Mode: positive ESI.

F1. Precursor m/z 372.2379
strong (>30%): 97.065 [C6H9O+] 123.081 169.086 [C9H13O3+]
medium (5-30%): 95.086 [C7H11+] 98.069 109.065 [C7H9O+] 109.101 [C8H13+] 111.081 [C7H11O+] 121.102 124.084 135.081 [C9H11O+] 137.096 139.076 153.091 [C9H13O2+] 155.107 [C9H15O2+] 258.080 295.154 [C16H23O5+ (C3H11NO lost)] 319.191 [C19H27O4+ (2 H2O + NH3 lost)]
What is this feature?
Ion C19H34NO6+, likely [M+NH4]+ of C19H30O6; structure open. tR 7.8 min.

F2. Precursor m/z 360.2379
strong (>30%): 95.086 [C7H11+] 97.065 [C6H9O+] 99.044 [C5H7O2+] 109.065 [C7H9O+] 111.081 [C7H11O+] 123.081 137.096 157.086 [C8H13O3+] 165.091 [C10H13O2+] 223.096 251.091 269.102
medium (5-30%): 81.070 [C6H9+] 109.102 [C8H13+] 121.101 135.081 [C9H11O+] 141.091 [C8H13O2+] 167.034 [C8H7O4+]
What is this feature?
Ion C18H34NO6+, likely [M+NH4]+ of C18H30O6; structure open. tR 7.8 min.

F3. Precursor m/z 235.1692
strong (>30%): 107.086 [C8H11+] 119.086 [C9H11+] 123.081 133.101 [C10H13+] 139.075 147.117 [C11H15+ (C4H8O2 lost)] 159.116 [C12H15+ (C3H8O2 lost)] 173.132 [C13H17+ (C2H6O2 lost)] 175.112 [C12H15O+ (C3H8O lost)] 177.127 [C12H17O+ (C3H6O lost)] 179.106 [C11H15O2+ (C4H8 lost)] 189.127 [C13H17O+ (C2H6O lost)] 193.122 [C12H17O2+ (C3H6 lost)] 235.168 [C15H23O2+ (precursor)]
medium (5-30%): 109.065 [C7H9O+] 121.101 217.124 217.158
Best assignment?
Ion formula C15H23O2+; adduct and structure open. tR 7.8 min.

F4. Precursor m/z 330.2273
strong (>30%): 95.086 [C7H11+] 97.065 [C6H9O+] 99.044 [C5H7O2+] 109.065 [C7H9O+] 109.101 [C8H13+] 111.081 [C7H11O+] 123.081 125.096 [C8H13O+] 165.091 [C10H13O2+] 169.086 [C9H13O3+] 219.138 [C14H19O2+] 267.159 [C15H23O4+ (C2H9NO lost)] 277.180 [C17H25O3+ (2 H2O + NH3 lost)] 284.091 295.154 295.189 302.102
medium (5-30%): 135.117 [C10H15+]
Which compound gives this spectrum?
Ion C17H32NO5+, likely [M+NH4]+ of C17H28O5; structure open. tR 7.8 min.

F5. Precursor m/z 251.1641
strong (>30%): 95.086 [C7H11+] 107.086 [C8H11+] 121.101 123.081 135.081 [C9H11O+] 193.122 [C12H17O2+ (C3H6O lost)] 233.153 [C15H21O2+ (H2O lost)] 251.163 [C15H23O3+ (precursor)]
medium (5-30%): 81.071 [C6H9+] 97.065 [C6H9O+] 109.102 [C8H13+] 111.081 [C7H11O+] 145.102 [C11H13+] 151.111 [C10H15O+] 173.133 [C13H17+ (C2H6O3 lost)] 175.112 [C12H15O+ (C3H8O2 lost)] 191.143 [C13H19O+ (C2H4O2 lost)] 205.159 [C14H21O+ (CH2O2 lost)]
Annotation?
Ion formula C15H23O3+; adduct and structure open. tR 7.8 min.

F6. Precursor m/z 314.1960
strong (>30%): 109.065 [C7H9O+] 123.081 167.107 [C10H15O2+] 169.086 [C9H13O3+] 195.102 [C11H15O3+] 223.096 241.107 [C12H17O5+ (C4H11N lost)] 251.164 [C15H23O3+ (CH5NO2 lost)] 279.159 [C16H23O4+ (H2O + NH3 lost)] 297.169 [C16H25O5+ (NH3 lost)]
medium (5-30%): 95.086 [C7H11+] 97.065 [C6H9O+] 107.086 [C8H11+] 109.101 [C8H13+] 113.060 [C6H9O2+] 153.091 [C9H13O2+] 179.107 [C11H15O2+] 261.149 [C16H21O3+ (2 H2O + NH3 lost)]
Identity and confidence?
Ion C16H28NO5+, likely [M+NH4]+ of C16H24O5; structure open. tR 7.8 min.

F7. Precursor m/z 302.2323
strong (>30%): 81.070 [C6H9+] 95.086 [C7H11+] 97.065 [C6H9O+] 99.045 [C5H7O2+] 101.060 [C5H9O2+] 107.086 [C8H11+] 109.065 [C7H9O+] 109.101 [C8H13+] 113.060 [C6H9O2+] 121.102 123.081 123.117 [C9H15+] 125.096 [C8H13O+] 127.076 [C7H11O2+] 167.107 207.138 [C13H19O2+ (C3H13NO2 lost)] 225.149 [C13H21O3+ (C3H11NO lost)] 267.159
Which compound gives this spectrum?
Ion C16H32NO4+, likely [M+NH4]+ of C16H28O4; structure open. tR 7.9 min.

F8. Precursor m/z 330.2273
strong (>30%): 109.065 [C7H9O+] 123.081 165.127 [C11H17O+] 169.086 [C9H13O3+] 211.133 [C12H19O3+] 249.185 [C16H25O2+ (CH7NO3 lost)] 267.195 [C16H27O3+ (CH5NO2 lost)] 277.180 [C17H25O3+ (2 H2O + NH3 lost)] 295.190 [C17H27O4+ (H2O + NH3 lost)]
medium (5-30%): 95.086 [C7H11+] 97.065 [C6H9O+] 121.101 127.075 [C7H11O2+] 137.096 141.091 [C8H13O2+] 147.117 [C11H15+] 193.122 219.138 [C14H19O2+]
Identity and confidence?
Ion C17H32NO5+, likely [M+NH4]+ of C17H28O5; structure open. tR 7.9 min.

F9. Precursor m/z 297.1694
strong (>30%): 223.096 [C12H15O4+ (C4H10O lost)] 232.928
medium (5-30%): 95.086 [C7H11+] 109.065 [C7H9O+] 121.101 123.081 135.081 [C9H11O+] 137.096 149.097 [C10H13O+] 169.086 [C9H13O3+] 176.938 177.091 [C11H13O2+] 195.101 [C11H15O3+] 204.933 214.918 250.939 279.159 [C16H23O4+ (H2O lost)] 297.169 [C16H25O5+ (precursor)]
Best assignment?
Ion formula C16H25O5+; adduct and structure open. tR 7.9 min.

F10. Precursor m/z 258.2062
strong (>30%): 107.086 [C8H11+] 121.101 123.117 [C9H15+] 147.117 [C11H15+] 163.148 [C12H19+ (C2H9NO3 lost)] 199.169 [C12H23O2+ (C2H5NO lost)]
medium (5-30%): 81.071 [C6H9+] 83.086 [C6H11+] 95.086 [C7H11+] 109.102 [C8H13+] 119.086 [C9H11+] 123.081 139.075 165.128 [C11H17O+ (C3H11NO2 lost)] 187.148 [C14H19+ (H9NO3 lost)] 195.138 [C12H19O2+ (C2H9NO lost)] 223.169 [C14H23O2+ (H2O + NH3 lost)] 241.143
Annotation?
Ion formula C14H28NO3+; adduct and structure open. tR 7.9 min.

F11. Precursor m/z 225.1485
strong (>30%): 95.086 [C7H11+] 107.086 [C8H11+] 109.102 [C8H13+] 111.081 [C7H11O+] 121.101 123.081 149.133 [C11H17+ (C2H4O3 lost)] 207.138 [C13H19O2+ (H2O lost)] 225.148 [C13H21O3+ (precursor)]
medium (5-30%): 81.070 [C6H9+] 109.065 [C7H9O+] 123.117 [C9H15+] 137.096 139.075 151.112 [C10H15O+ (C3H6O2 lost)] 161.133 [C12H17+ (CH2O2 + H2O lost)] 165.091 [C10H13O2+ (C3H8O lost)] 165.128 [C11H17O+ (C2H4O2 lost)]
Annotation?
Ion formula C13H21O3+; adduct and structure open. tR 8.0 min.

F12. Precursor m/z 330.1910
strong (>30%): 225.149 [C13H21O3+] 295.155 [C16H23O5+ (H2O + NH3 lost)]
medium (5-30%): 95.086 [C7H11+] 97.065 [C6H9O+] 109.065 [C7H9O+] 111.081 [C7H11O+] 123.081 139.075 165.091 [C10H13O2+] 165.127 [C11H17O+] 169.086 [C9H13O3+] 211.097 [C11H15O4+] 221.081 267.160 [C15H23O4+ (CH5NO2 lost)] 267.196 277.180 295.190 313.165 [C16H25O6+ (NH3 lost)]
Best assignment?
Ion C16H28NO6+, likely [M+NH4]+ of C16H24O6; structure open. tR 8.0 min.

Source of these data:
Instrument: Q Exactive
Study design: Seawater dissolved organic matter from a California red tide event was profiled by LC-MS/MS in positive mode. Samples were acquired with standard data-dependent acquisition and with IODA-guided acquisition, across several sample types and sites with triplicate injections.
Run type: blank
Method: IODA acquisition, positive mode
Dataset: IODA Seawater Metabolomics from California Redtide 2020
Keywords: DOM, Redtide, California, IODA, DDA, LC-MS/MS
